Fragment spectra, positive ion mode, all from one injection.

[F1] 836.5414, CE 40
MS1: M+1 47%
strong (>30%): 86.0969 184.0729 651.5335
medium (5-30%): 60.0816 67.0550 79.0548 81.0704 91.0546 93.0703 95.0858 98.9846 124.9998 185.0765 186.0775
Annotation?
Fragments are those of a phosphatidylserine. Mass fits PS 40:6, C46H78NO10P, as [M+H]+. Retention time: 449 s.
Annotated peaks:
67.0550 C5H7+
79.0548 C6H7+
81.0704 C6H9+
91.0546 C7H7+
93.0703 C7H9+
95.0858 C7H11+
98.9846 H4O4P+

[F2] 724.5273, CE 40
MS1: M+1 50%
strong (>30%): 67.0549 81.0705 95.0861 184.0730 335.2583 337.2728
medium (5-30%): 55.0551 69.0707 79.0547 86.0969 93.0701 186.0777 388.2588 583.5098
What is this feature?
The ion is C41H75NO7P+. Likely class: Glycerophospholipids. Confidence 1.00. Retention time: 447 s.
Annotated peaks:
55.0551 C4H7+
67.0549 C5H7+
69.0707 C5H9+
79.0547 C6H7+
81.0705 C6H9+
86.0969 C5H12N+
93.0701 C7H9+
95.0861 C7H11+
186.0777 C8H12NO4+
335.2583 C21H35O3+
337.2728 C21H37O3+
583.5098 C39H67O3+

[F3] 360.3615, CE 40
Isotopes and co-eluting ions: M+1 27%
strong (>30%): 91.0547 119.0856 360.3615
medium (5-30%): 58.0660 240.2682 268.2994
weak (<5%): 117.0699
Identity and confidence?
The ion is C25H46N+. Likely class: Benzene and substituted derivatives. Confidence 1.00. Retention time: 451 s.
Annotated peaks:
58.0660 C3H8N+
91.0547 C7H7+
117.0699 C9H9+
119.0856 C9H11+
240.2682 C16H34N+
268.2994 C18H38N+ (C7H8 lost)
360.3615 C25H46N+ precursor

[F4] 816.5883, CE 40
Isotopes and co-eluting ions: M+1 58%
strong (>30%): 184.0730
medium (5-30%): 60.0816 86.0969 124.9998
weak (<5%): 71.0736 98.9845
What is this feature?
ether phosphatidylcholine; PC O-40:8; C48H82NO7P; [M+H]+. Only the total of carbons and double bonds is known. Retention time: 459 s.
Annotated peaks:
60.0816 C3H10N+
86.0969 C5H12N+
98.9845 H4O4P+
124.9998 C2H6O4P+

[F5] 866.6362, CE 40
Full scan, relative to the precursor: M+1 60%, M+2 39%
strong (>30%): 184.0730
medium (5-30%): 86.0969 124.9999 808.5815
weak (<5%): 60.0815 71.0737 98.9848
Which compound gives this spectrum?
Not annotated. Retention time: 458 s.

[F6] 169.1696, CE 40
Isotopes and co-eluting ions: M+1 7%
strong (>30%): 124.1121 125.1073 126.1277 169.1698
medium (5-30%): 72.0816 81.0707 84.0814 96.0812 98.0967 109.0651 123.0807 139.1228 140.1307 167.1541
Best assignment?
Ion C10H21N2+, likely [M+H]+ of C10H20N2; structure open. Confidence 0.92. Retention time: 454 s.
Annotated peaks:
72.0816 C4H10N+ (C6H11N lost)
81.0707 C6H9+ (C4H12N2 lost)
84.0814 C5H10N+ (C5H11N lost)
96.0812 C6H10N+ (C4H11N lost)
98.0967 C6H12N+ (C4H9N lost)
124.1121 C8H14N+ (C2H7N lost)
125.1073 C7H13N2+ (C3H8 lost)
126.1277 C8H16N+ (C2H5N lost)
139.1228 C8H15N2+ (C2H6 lost)
169.1698 C10H21N2+ precursor

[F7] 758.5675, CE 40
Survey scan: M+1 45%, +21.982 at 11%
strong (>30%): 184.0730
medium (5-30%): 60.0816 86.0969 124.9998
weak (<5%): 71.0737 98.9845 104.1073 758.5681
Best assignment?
PC 34:2, C42H80NO8P, [M+H]+; phosphatidylcholine by its class-specific fragments. Retention time: 468 s.
Annotated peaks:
60.0816 C3H10N+
86.0969 C5H12N+
124.9998 C2H6O4P+
758.5681 C42H81NO8P+ precursor

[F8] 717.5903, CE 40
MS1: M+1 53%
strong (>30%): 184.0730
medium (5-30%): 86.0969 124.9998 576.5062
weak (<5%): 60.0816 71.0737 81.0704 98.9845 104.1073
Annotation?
sphingomyelin; SM 35:1;O2; C40H81N2O6P; [M+H]+. Retention time: 449 s.
Annotated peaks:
60.0816 C3H10N+
86.0969 C5H12N+
124.9998 C2H6O4P+

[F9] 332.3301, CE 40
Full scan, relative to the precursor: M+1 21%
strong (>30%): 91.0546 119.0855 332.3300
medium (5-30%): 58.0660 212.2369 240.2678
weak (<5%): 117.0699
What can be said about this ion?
Best ion formula, uncertain: C23H42N+. Confidence 0.79. Retention time: 461 s.
Annotated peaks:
58.0660 C3H8N+
91.0546 C7H7+
117.0699 C9H9+
119.0855 C9H11+
212.2369 C14H30N+
240.2678 C16H34N+ (C7H8 lost)
332.3300 C23H42N+ precursor

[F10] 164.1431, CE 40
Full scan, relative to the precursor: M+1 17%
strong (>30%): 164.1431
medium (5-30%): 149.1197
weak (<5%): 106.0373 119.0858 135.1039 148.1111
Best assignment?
Ion C11H18N+, likely [M+H]+ of C11H17N; structure open. Confidence 0.93. Retention time: 447 s.
Annotated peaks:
119.0858 C9H11+ (C2H7N lost)
135.1039 C9H13N+•
149.1197 C10H15N+•
164.1431 C11H18N+ precursor

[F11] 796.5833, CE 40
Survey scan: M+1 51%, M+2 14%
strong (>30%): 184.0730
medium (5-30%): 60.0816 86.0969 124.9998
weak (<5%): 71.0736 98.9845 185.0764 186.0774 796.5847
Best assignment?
The ion is C45H83NO8P+. Confidence 0.94. Retention time: 454 s.
Annotated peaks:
60.0816 C3H10N+
86.0969 C5H12N+
124.9998 C2H6O4P+
796.5847 C45H83NO8P+ precursor

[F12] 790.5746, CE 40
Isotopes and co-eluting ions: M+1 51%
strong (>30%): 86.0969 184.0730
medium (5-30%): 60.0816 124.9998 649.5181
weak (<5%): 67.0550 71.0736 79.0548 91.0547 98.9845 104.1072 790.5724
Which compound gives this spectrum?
Lipid: PC O-38:7 (C46H80NO7P, [M+H]+). Only the total of carbons and double bonds is known. Retention time: 457 s.
Annotated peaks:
60.0816 C3H10N+
86.0969 C5H12N+
98.9845 H4O4P+
124.9998 C2H6O4P+
790.5724 C46H81NO7P+ precursor

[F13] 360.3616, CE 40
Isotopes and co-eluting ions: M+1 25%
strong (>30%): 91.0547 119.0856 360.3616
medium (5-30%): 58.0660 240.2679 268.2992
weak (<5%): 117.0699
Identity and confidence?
The ion is C25H46N+. Likely class: Benzene and substituted derivatives. Confidence 1.00. Retention time: 467 s.
Annotated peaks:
58.0660 C3H8N+
91.0547 C7H7+
117.0699 C9H9+
119.0856 C9H11+
240.2679 C16H34N+
268.2992 C18H38N+ (C7H8 lost)
360.3616 C25H46N+ precursor

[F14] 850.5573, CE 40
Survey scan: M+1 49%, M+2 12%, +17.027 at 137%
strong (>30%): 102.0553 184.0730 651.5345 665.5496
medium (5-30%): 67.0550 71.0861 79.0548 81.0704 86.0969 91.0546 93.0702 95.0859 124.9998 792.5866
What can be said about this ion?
Fragments are those of a phosphatidylserine. Mass fits PS 41:6, C47H80NO10P, as [M+H]+. Retention time: 448 s.
Annotated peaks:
67.0550 C5H7+
71.0861 C5H11+
79.0548 C6H7+
81.0704 C6H9+
91.0546 C7H7+
93.0702 C7H9+
95.0859 C7H11+
102.0553 C4H8NO2+

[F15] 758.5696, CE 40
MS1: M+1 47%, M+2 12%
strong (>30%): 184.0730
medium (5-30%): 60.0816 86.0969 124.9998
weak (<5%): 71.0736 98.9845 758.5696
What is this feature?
Fragments are those of a phosphatidylcholine. Mass fits PC 34:2, C42H80NO8P, as [M+H]+. Only the total of carbons and double bonds is known. Retention time: 453 s.
Annotated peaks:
60.0816 C3H10N+
86.0969 C5H12N+
124.9998 C2H6O4P+
758.5696 C42H81NO8P+ precursor

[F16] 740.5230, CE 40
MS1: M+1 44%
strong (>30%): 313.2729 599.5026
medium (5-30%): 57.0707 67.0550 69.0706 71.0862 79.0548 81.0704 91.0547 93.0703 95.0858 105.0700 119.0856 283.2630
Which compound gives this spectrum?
[M+H]+ of PE 36:4, C41H74NO8P (rule-based lipid annotation). Retention time: 462 s.
Annotated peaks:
57.0707 C4H9+
67.0550 C5H7+
69.0706 C5H9+
71.0862 C5H11+
79.0548 C6H7+
81.0704 C6H9+
91.0547 C7H7+
93.0703 C7H9+
95.0858 C7H11+
105.0700 C8H9+
119.0856 C9H11+
283.2630 C18H35O2+
313.2729 C19H37O3+
599.5026 C39H67O4+

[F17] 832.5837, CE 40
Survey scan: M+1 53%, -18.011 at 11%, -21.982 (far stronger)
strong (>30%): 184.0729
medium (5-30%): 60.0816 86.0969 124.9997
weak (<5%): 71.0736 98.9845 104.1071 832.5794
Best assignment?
Lipid PC 40:7 (C48H82NO8P, [M+H]+); chains and positions are not fixed. Confidence 0.93. Retention time: 461 s.
Annotated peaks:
60.0816 C3H10N+
86.0969 C5H12N+
124.9997 C2H6O4P+
832.5794 C48H83NO8P+ precursor

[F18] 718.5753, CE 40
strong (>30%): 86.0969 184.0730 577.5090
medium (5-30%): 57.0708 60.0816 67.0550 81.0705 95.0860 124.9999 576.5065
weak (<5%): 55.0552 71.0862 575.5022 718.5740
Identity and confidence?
Ion C40H81NO7P+, likely [M+H]+ of C40H80NO7P; structure open. Confidence 0.94. Retention time: 467 s.
Annotated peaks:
55.0552 C4H7+
57.0708 C4H9+
60.0816 C3H10N+
67.0550 C5H7+
71.0862 C5H11+
81.0705 C6H9+
86.0969 C5H12N+
95.0860 C7H11+
124.9999 C2H6O4P+
575.5022 C37H67O4+
718.5740 C40H81NO7P+ precursor

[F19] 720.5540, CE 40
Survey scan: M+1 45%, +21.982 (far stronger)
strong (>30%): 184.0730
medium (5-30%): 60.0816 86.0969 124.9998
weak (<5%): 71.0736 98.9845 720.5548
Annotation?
[M+H]+ of PC 31:0, C39H78NO8P (rule-based lipid annotation). Retention time: 470 s.
Annotated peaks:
60.0816 C3H10N+
86.0969 C5H12N+
124.9998 C2H6O4P+
720.5548 C39H79NO8P+ precursor

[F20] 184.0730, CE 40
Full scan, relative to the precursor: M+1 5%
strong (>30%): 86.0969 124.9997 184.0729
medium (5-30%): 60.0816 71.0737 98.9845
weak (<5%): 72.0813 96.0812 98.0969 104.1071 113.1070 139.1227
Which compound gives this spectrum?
The ion is C5H15NO4P+. May be an in-source fragment. Confidence 1.00. Retention time: 459 s.
Annotated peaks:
60.0816 C3H10N+
86.0969 C5H12N+ (H3PO4 lost)
98.9845 H4O4P+ (C5H11N lost)
124.9997 C2H6O4P+ (C3H9N lost)

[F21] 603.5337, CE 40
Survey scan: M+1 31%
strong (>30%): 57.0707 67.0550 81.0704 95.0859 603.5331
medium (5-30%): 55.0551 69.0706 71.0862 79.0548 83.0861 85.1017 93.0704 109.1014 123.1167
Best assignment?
Ion C39H71O4+, likely [M+H-H2O]+ of C39H72O5; structure open. Likely class: Glycerolipids. Confidence 0.90. Retention time: 464 s.
Annotated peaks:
55.0551 C4H7+
57.0707 C4H9+
67.0550 C5H7+
69.0706 C5H9+
71.0862 C5H11+
79.0548 C6H7+
81.0704 C6H9+
83.0861 C6H11+
85.1017 C6H13+
93.0704 C7H9+
95.0859 C7H11+
109.1014 C8H13+
123.1167 C9H15+
603.5331 C39H71O4+ precursor

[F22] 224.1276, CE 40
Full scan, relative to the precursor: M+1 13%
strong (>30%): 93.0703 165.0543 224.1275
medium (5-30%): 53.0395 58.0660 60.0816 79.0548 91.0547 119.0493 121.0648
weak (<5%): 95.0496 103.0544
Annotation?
The ion is C12H18NO3+. Confidence 1.00. Retention time: 453 s.
Annotated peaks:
53.0395 C4H5+
58.0660 C3H8N+
60.0816 C3H10N+
79.0548 C6H7+
91.0547 C7H7+
93.0703 C7H9+
103.0544 C8H7+
119.0493 C8H7O+
121.0648 C8H9O+
165.0543 C9H9O3+ (C3H9N lost)
224.1275 C12H18NO3+ precursor
Structure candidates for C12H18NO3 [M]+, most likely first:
tyrosine betaine, C[N+](C)(C)C(Cc1ccc(O)cc1)C(=O)O (0.10)
C[N+](C)(C)CC(OC(=O)O)c1ccccc1 (in silico) (0.05)
other (0.85)

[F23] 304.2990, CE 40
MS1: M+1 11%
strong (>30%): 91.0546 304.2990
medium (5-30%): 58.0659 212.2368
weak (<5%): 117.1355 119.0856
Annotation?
The ion is C21H38N+. Confidence 1.00. Retention time: 458 s.
Annotated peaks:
58.0659 C3H8N+
91.0546 C7H7+
212.2368 C14H30N+ (C7H8 lost)
304.2990 C21H38N+ precursor

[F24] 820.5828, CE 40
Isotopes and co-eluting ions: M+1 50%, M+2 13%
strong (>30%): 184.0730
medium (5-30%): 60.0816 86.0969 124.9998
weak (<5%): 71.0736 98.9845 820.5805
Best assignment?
The ion is C47H83NO8P+. Likely class: Glycerophospholipids. Confidence 0.99. Retention time: 451 s.
Annotated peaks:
60.0816 C3H10N+
86.0969 C5H12N+
124.9998 C2H6O4P+
820.5805 C47H83NO8P+ precursor

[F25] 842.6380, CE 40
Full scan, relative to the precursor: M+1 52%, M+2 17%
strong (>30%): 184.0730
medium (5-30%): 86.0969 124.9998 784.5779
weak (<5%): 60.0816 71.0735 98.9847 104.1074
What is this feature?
No confident match or formula. Retention time: 458 s.

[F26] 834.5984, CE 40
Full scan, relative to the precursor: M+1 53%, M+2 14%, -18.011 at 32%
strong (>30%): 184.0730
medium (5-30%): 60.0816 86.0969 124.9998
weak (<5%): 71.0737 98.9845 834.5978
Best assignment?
[M+H]+ of PC 40:6, C48H84NO8P (rule-based lipid annotation). Only the total of carbons and double bonds is known. Retention time: 459 s.
Annotated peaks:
60.0816 C3H10N+
86.0969 C5H12N+
98.9845 H4O4P+
124.9998 C2H6O4P+
834.5978 C48H85NO8P+ precursor

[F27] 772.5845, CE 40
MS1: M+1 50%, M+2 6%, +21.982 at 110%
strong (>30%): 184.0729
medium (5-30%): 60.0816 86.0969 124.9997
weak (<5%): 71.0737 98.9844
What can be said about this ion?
The ion is C43H83NO8P+. Likely class: Glycerophospholipids. Confidence 0.99. Retention time: 460 s.
Annotated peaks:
60.0816 C3H10N+
86.0969 C5H12N+
124.9997 C2H6O4P+

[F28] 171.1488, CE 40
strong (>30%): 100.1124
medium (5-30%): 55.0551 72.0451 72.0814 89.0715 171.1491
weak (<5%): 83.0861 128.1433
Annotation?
Ion C9H19N2O+, likely [M+H]+ of C9H18N2O; structure open. Confidence 0.93. Retention time: 445 s.
Annotated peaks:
55.0551 C4H7+
72.0451 C3H6NO+ (C6H13N lost)
72.0814 C4H10N+ (C5H9NO lost)
89.0715 C3H9N2O+ (C6H10 lost)
100.1124 C6H14N+ (C3H5NO lost)
171.1491 C9H19N2O+ precursor
Structure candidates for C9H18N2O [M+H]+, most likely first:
3-amino-N-cyclohexylpropanamide, NCCC(=O)NC1CCCCC1 (0.04)
1-Cyclohexyl-3-ethylurea, CCNC(=O)NC1CCCCC1 (0.04)
2-amino-N-cyclohexylpropanamide, CC(N)C(=O)NC1CCCCC1 (0.03)
other (0.89)

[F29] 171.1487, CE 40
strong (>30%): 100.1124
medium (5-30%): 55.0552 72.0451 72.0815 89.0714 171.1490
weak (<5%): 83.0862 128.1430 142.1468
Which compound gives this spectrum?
Ion C9H19N2O+, likely [M+H]+ of C9H18N2O; structure open. Confidence 0.93. Retention time: 465 s.
Annotated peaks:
55.0552 C4H7+
72.0451 C3H6NO+ (C6H13N lost)
72.0815 C4H10N+ (C5H9NO lost)
83.0862 C6H11+ (C3H8N2O lost)
89.0714 C3H9N2O+ (C6H10 lost)
100.1124 C6H14N+ (C3H5NO lost)
128.1430 C8H18N+ (HNCO lost)
171.1490 C9H19N2O+ precursor
Structure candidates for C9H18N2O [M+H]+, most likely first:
3-amino-N-cyclohexylpropanamide, NCCC(=O)NC1CCCCC1 (0.04)
1-Cyclohexyl-3-ethylurea, CCNC(=O)NC1CCCCC1 (0.04)
2-amino-N-cyclohexylpropanamide, CC(N)C(=O)NC1CCCCC1 (0.03)
other (0.89)

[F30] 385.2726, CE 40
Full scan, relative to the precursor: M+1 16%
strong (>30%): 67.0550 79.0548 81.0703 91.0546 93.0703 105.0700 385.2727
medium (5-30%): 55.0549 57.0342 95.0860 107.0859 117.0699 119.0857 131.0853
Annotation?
The ion is C25H37O3+. Confidence 0.99. Retention time: 463 s.
Annotated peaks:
55.0549 C4H7+
57.0342 C3H5O+
67.0550 C5H7+
79.0548 C6H7+
81.0703 C6H9+
91.0546 C7H7+
93.0703 C7H9+
95.0860 C7H11+
105.0700 C8H9+
107.0859 C8H11+
117.0699 C9H9+
119.0857 C9H11+
131.0853 C10H11+
385.2727 C25H37O3+ precursor

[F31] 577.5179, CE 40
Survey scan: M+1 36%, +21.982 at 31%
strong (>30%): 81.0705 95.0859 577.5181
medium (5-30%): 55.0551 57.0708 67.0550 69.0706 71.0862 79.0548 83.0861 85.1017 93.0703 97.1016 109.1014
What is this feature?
The ion is C37H69O4+. Confidence 1.00. Retention time: 445 s.
Annotated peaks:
55.0551 C4H7+
57.0708 C4H9+
67.0550 C5H7+
69.0706 C5H9+
71.0862 C5H11+
79.0548 C6H7+
81.0705 C6H9+
83.0861 C6H11+
85.1017 C6H13+
93.0703 C7H9+
95.0859 C7H11+
97.1016 C7H13+
109.1014 C8H13+
577.5181 C37H69O4+ precursor

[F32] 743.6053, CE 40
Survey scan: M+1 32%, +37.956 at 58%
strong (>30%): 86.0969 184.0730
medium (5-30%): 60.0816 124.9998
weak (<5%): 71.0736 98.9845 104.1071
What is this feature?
[M+H]+ of SM 37:2;O2, C42H83N2O6P (rule-based lipid annotation). Retention time: 452 s.
Annotated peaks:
60.0816 C3H10N+
86.0969 C5H12N+
124.9998 C2H6O4P+

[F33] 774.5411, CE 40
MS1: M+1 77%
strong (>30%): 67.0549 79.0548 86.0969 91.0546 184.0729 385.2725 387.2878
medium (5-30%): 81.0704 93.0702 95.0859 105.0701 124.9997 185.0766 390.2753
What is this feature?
The ion is C45H77NO7P+. Confidence 0.94. Retention time: 463 s.
Annotated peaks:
67.0549 C5H7+
79.0548 C6H7+
81.0704 C6H9+
86.0969 C5H12N+
91.0546 C7H7+
93.0702 C7H9+
95.0859 C7H11+
105.0701 C8H9+
124.9997 C2H6O4P+
390.2753 C24H38O4+•

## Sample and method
Species: Mus musculus
Mass spectrometer: Thermo Q Exactive Plus Orbitrap
Time: 2 weeks post-surgery
Method: positive ion mode, reversed phase C18
Genotype: Fgf21 floxed control (wild type)
Material: heart
Treatment: transverse aortic constriction
Study: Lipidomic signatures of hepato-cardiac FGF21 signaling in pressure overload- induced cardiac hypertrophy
